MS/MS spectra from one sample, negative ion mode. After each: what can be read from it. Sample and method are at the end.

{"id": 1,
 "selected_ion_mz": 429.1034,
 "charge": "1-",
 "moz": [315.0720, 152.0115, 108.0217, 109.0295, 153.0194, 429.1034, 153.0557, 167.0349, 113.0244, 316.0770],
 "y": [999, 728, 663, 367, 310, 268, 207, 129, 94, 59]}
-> C18H21O12-; most likely C18H22O12 as [M-H]-. No structure assigned. CE 27.5.
Structure candidates for C18H22O12 [M-H]-, most likely first: O=C1OCC2(O)COC(OC3C(Oc4ccc(O)c1c4)OC(CO)C(O)C3O)C2O (in silico), p=0.11 | something else, p=0.89
Assigned peaks: 429.1034 = C18H21O12- (precursor) | 315.0720 = C13H15O9- | 167.0349 = C8H7O4- | 153.0557 = C8H9O3- | 153.0194 = C7H5O4- | 152.0115 = C7H4O4-• | 113.0244 = C5H5O3- | 109.0295 = C6H5O2- | 108.0217 = C6H4O2-•

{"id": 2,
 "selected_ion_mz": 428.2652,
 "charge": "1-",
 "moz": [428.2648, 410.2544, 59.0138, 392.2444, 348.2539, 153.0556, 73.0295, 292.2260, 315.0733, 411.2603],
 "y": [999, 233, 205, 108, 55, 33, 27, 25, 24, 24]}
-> C22H38NO7-; most likely C22H39NO7 as [M-H]-. No structure assigned. CE 27.5.
Assigned peaks: 428.2648 = C22H38NO7- (precursor) | 410.2544 = C22H36NO6- | 392.2444 = C22H34NO5- | 348.2539 = C21H34NO3- | 153.0556 = C8H9O3- | 73.0295 = C3H5O2- | 59.0138 = C2H3O2-

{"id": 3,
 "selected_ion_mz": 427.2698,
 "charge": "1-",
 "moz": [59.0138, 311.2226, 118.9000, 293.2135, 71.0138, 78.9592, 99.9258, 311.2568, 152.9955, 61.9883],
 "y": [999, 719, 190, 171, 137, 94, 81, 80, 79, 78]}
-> The ion is C23H39O7-. CE 27.5.
Assigned peaks: 311.2226 = C18H31O4- | 71.0138 = C3H3O2- | 59.0138 = C2H3O2-

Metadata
Study organism: Stemona japonica
Acquired on: Q Exactive
Title: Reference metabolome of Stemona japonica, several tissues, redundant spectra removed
